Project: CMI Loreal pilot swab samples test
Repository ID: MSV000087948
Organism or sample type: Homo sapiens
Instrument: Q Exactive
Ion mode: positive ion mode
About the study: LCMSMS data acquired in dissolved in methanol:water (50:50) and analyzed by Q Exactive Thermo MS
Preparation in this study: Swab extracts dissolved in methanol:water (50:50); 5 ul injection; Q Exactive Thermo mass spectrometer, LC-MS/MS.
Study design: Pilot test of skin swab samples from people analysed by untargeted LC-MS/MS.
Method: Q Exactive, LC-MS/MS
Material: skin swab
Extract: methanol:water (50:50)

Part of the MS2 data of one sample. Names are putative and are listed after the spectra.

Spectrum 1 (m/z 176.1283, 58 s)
strong (>30%): 97.0648 [C6H9O+ (C2H9NO2 lost)] 141.0913 [C8H13O2+ (H2O + NH3 lost)]
medium (5-30%): 81.0700 [C6H9+ (C2H9NO3 lost)] 99.0805 [C6H11O+ (C2H7NO2 lost)] 106.9920 123.0806 [C8H11O+ (2 H2O + NH3 lost)] 125.0026 128.9509 135.9457 142.0945 146.9615 159.1018 [C8H15O3+ (NH3 lost)]
weak (<5%): 55.9349 88.9683 95.0854 [C7H11+ (CH7NO3 lost)]
Spectrum 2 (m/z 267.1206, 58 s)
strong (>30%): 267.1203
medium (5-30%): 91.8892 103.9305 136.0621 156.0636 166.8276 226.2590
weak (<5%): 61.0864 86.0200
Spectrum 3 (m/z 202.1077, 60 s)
strong (>30%): 125.0599 [C7H9O2+ (C2H7NO2 lost)] 167.0704 [C9H11O3+ (H2O + NH3 lost)] 185.0811 [C9H13O4+ (NH3 lost)]
medium (5-30%): 81.0701 [C6H9+] 97.0648 [C6H9O+] 109.0650 [C7H9O+ (C2H7NO3 lost)] 111.0806 [C7H11O+ (C2H5NO3 lost)] 121.0649 [C8H9O+ (CH7NO3 lost)] 126.0633 132.9697 139.0756 [C8H11O2+ (CH5NO2 lost)] 141.0914 [C8H13O2+ (CH3NO2 lost)] 149.0598 [C9H9O2+ (2 H2O + NH3 lost)] 151.0756 168.0737 169.0859 202.1079 [C9H16NO4+ (precursor)]
weak (<5%): 186.0845
Spectrum 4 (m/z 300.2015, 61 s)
strong (>30%): 89.0597 [C4H9O2+ (piece *CCOCCO)] 133.0861 [C6H13O3+ (piece *CCOCCOCCO)] 283.1752 [C12H27O7+ (NH3 lost)]
medium (5-30%): 74.0965 90.0631 107.0701 [C4H11O3+ (piece *OCCOCCO)] 134.0892 164.9209 177.1123 284.1791
weak (<5%): 209.8605
Spectrum 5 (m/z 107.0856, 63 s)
strong (>30%): 79.0544 [C6H7+ (C2H4 lost)] 91.0542 [C7H7+ (CH4 lost)] 97.0076 105.0699 107.0856 [C8H11+ (precursor)]
medium (5-30%): 51.8996 60.0449 65.0388 [C5H5+ (C3H6 lost)] 78.9972 80.0497 80.0578 86.0065 90.9477 92.0575 95.0490 96.0444
weak (<5%): 67.0545 [C5H7+ (C3H4 lost)] 79.0179
Spectrum 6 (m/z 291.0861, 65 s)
strong (>30%): 123.0442 [C7H7O2+] 139.0393 [C7H7O3+]
medium (5-30%): 95.0493 [C6H7O+] 140.0428 147.0440 [C9H7O2+] 151.0755 165.0543 [C9H9O3+] 221.1176 239.1274
weak (<5%): 109.0649 161.0598 [C10H9O2+] 207.0662 [C11H11O4+ (C4H4O2 lost)]
Spectrum 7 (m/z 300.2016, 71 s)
strong (>30%): 89.0598 [C4H9O2+ (piece *CCOCCO)] 133.0862 [C6H13O3+ (piece *CCOCCOCCO)] 283.1750 [C12H27O7+ (NH3 lost)]
medium (5-30%): 90.0632 164.9206 177.1124 284.1785
Spectrum 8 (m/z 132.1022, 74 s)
strong (>30%): 72.9374 86.0965 [C5H12N+ (CH2O2 lost)] 113.9639
medium (5-30%): 69.0702 [C5H9+ (CH5NO2 lost)] 72.0811 [C4H10N+ (C2H4O2 lost)] 87.0999 90.9477 106.9920 122.0195 125.0028
weak (<5%): 99.0032 105.0701
Spectrum 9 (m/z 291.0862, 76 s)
strong (>30%): 123.0443 [C7H7O2+] 139.0393 [C7H7O3+]
medium (5-30%): 95.0492 [C6H7O+] 140.0428 147.0446 [C9H7O2+] 151.0391 [C8H7O3+] 151.0753 161.0596 [C10H9O2+] 165.0549 [C9H9O3+] 207.0654 [C11H11O4+ (C4H4O2 lost)] 291.0854 [C15H15O6+ (precursor)]
Spectrum 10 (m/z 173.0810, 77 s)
strong (>30%): 97.0649 [C6H9O+ (C2H4O3 lost)] 109.0649 [C7H9O+ (CH2O2 + H2O lost)] 137.0601 [C8H9O2+ (2 H2O lost)]
medium (5-30%): 69.0702 [C5H9+] 81.0700 [C6H9+ (C2H4O4 lost)] 93.0699 [C7H9+ (CH4O4 lost)] 95.0492 [C6H7O+ (C2H6O3 lost)] 95.0854 [C7H11+ (CH2O4 lost)] 99.0441 [C5H7O2+ (C3H6O2 lost)] 100.1121 111.0442 [C6H7O2+ (C2H6O2 lost)] 111.0805 [C7H11O+ (CH2O3 lost)] 127.0756 [C7H11O2+ (CH2O2 lost)] 139.0757 149.9406 155.0702 [C8H11O3+ (H2O lost)] 155.1067 157.0860
Spectrum 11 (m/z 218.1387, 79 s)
strong (>30%): 99.0440 [C5H7O2+] 183.1018 [C10H15O3+ (H2O + NH3 lost)]
medium (5-30%): 123.0806 [C8H11O+ (C2H9NO3 lost)] 125.0599 [C7H9O2+ (C3H11NO2 lost)] 127.0755 [C7H11O2+ (C3H9NO2 lost)] 137.0964 [C9H13O+ (CH7NO3 lost)] 155.1067 [C9H15O2+ (CH5NO2 lost)] 165.0911 [C10H13O2+ (2 H2O + NH3 lost)] 184.1052
weak (<5%): 141.0913 [C8H13O2+ (C2H7NO2 lost)]
Spectrum 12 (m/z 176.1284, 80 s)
strong (>30%): 141.0913 [C8H13O2+ (H2O + NH3 lost)]
medium (5-30%): 55.9349 81.0700 [C6H9+ (C2H9NO3 lost)] 88.9684 95.0855 [C7H11+ (CH7NO3 lost)] 97.0648 [C6H9O+ (C2H9NO2 lost)] 99.0804 [C6H11O+ (C2H7NO2 lost)] 106.9920 123.0806 [C8H11O+ (2 H2O + NH3 lost)] 125.0027 128.9510 135.9457 142.0945 146.9615 158.0029
weak (<5%): 87.0441 [C4H7O2+ (C4H11NO lost)] 125.9612 131.9744

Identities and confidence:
1 (176.1283): Ion C8H18NO3+, likely [M+NH4]+ of C8H14O3; structure open.
Possible structures for C8H14O3 [M+NH4]+ (probability): 5-ethyl-5-[(1R)-1-hydroxyethyl]oxolan-2-one, CCC1(C(C)O)CCC(=O)O1 (5%) | 4-ethyl-5-oxohexanoic acid, CCC(CCC(=O)O)C(C)=O (5%) | 6-(1-hydroxyethyl)-5-methyloxan-2-one, CC(O)C1OC(=O)CCC1C (4%) | something else (86%)
2 (267.1206): Unassigned.
3 (202.1077): Composition C9H16NO4+; not identified further.
4 (300.2015): [M+NH4]+ of C12H26O7: Hexaethylene glycol, OCCOCCOCCOCCOCCOCCO. Class: Organooxygen compounds.
Possible structures for C12H26O7 [M+NH4]+ (probability): Hexaethylene glycol, OCCOCCOCCOCCOCCOCCO (92%) | something else (8%)
5 (107.0856): Composition C8H11+; not identified further. May be an in-source fragment.
6 (291.0861): Tentative: epicatechin (C15H14O6, [M+H]+), Oc1cc(O)c2c(c1)OC(c1ccc(O)c(O)c1)C(O)C2, or a close isomer. Could also be 3`,4,4`,5,7-Pentahydroxyflavan (Oc1cc(O)c2c(c1)OC(c1ccc(O)c(O)c1)CC2O). Belongs to Phenylpropanoids and polyketides / Flavonoids.
7 (300.2016): [M+NH4]+ of C12H26O7: Hexaethylene glycol, OCCOCCOCCOCCOCCOCCO. Class: Organooxygen compounds.
Possible structures for C12H26O7 [M+NH4]+ (probability): Hexaethylene glycol, OCCOCCOCCOCCOCCOCCO (92%) | something else (8%)
8 (132.1022): Ion C6H14NO2+, likely [M+H]+ of C6H13NO2; structure open. Class: Carboxylic acids and derivatives.
Possible structures for C6H13NO2 [M+H]+ (probability): Leucine, CC(C)CC(N)C(=O)O (29%) | Isoleucine, CCC(C)C(N)C(=O)O (12%) | Norleucine, CCCCC(N)C(=O)O (5%) | something else (54%)
9 (291.0862): C15H14O6, seen as [M+H]+. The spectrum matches epicatechin, Oc1cc(O)c2c(c1)OC(c1ccc(O)c(O)c1)C(O)C2 (MSI level 2). The spectrum does not separate it from 3`,4,4`,5,7-Pentahydroxyflavan (Oc1cc(O)c2c(c1)OC(c1ccc(O)c(O)c1)CC2O). (Flavonoids)
10 (173.0810): Composition C8H13O4+; not identified further.
11 (218.1387): Ion C10H20NO4+, likely [M+NH4]+ of C10H16O4; structure open.
Possible structures for C10H16O4 [M+NH4]+ (probability): 6,9-dioxo-decanoic acid, CC(=O)CCC(=O)CCCCC(=O)O (18%) | something else (82%)
12 (176.1284): Ion C8H18NO3+, likely [M+NH4]+ of C8H14O3; structure open.
Possible structures for C8H14O3 [M+NH4]+ (probability): 5-ethyl-5-[(1R)-1-hydroxyethyl]oxolan-2-one, CCC1(C(C)O)CCC(=O)O1 (5%) | 4-ethyl-5-oxohexanoic acid, CCC(CCC(=O)O)C(C)=O (5%) | 6-(1-hydroxyethyl)-5-methyloxan-2-one, CC(O)C1OC(=O)CCC1C (4%) | something else (86%)
